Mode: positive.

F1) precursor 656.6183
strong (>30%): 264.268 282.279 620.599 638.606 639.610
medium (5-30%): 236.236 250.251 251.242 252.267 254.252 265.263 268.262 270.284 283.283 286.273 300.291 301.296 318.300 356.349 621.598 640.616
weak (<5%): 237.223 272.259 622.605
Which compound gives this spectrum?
Likely formula C40H81NO5 ([M+H]+, ion C40H82NO5+). Class: Sphingolipids. Observed at 9.7 min.
Peak formulas, by exact mass: 236.236: C16H30N+ | 264.268: C18H34N+ | 272.259: C16H34NO2+ | 282.279: C18H36NO+ | 286.273: C17H36NO2+ | 300.291: C18H38NO2+ | 318.300: C18H40NO3+ | 620.599: C40H78NO3+ loss of 2 H2O | 638.606: C40H80NO4+ loss of H2O

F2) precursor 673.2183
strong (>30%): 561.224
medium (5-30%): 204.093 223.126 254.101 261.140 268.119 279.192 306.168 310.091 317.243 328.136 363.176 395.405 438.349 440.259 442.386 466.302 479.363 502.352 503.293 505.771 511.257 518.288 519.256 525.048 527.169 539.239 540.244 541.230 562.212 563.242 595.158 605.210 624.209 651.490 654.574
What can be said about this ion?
Formula only (level 4): C34H35F3N2O7S, [M+H]+. Observed at 8.3 min.
Peak formulas, by exact mass: 268.119: C10H19FNO6+ | 519.256: C32H36FO5+ | 563.242: C33H36FO7+ | 595.158: C32H29F2O7S+ loss of C2H7FN2

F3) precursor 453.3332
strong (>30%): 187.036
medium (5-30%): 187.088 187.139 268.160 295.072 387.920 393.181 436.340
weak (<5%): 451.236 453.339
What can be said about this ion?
The ion is C28H46NaO3+. Another ion of the same compound would help confirm this. Observed at 10.2 min.
Peak formulas, by exact mass: 187.036: C9H8NaO3+ | 453.339: C28H46NaO3+ precursor

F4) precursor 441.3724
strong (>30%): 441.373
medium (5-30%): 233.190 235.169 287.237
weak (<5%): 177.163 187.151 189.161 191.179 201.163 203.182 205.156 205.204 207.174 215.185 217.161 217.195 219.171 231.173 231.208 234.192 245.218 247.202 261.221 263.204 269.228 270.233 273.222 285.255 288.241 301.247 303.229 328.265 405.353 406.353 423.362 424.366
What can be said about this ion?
The ion is C30H49O2+. Class: Prenol lipids. Observed at 9.0 min.
Peak formulas, by exact mass: 177.163: C13H21+ | 191.179: C14H23+ | 201.163: C15H21+ | 207.174: C14H23O+ | 217.195: C16H25+ | 231.173: C16H23O+ | 233.190: C16H25O+ | 235.169: C15H23O2+ | 261.221: C18H29O+ | 273.222: C19H29O+ | 287.237: C20H31O+ | 405.353: C30H45+ loss of 2 H2O | 423.362: C30H47O+ loss of H2O | 441.373: C30H49O2+ precursor

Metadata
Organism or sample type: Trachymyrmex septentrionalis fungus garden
Instrument: maXis
Run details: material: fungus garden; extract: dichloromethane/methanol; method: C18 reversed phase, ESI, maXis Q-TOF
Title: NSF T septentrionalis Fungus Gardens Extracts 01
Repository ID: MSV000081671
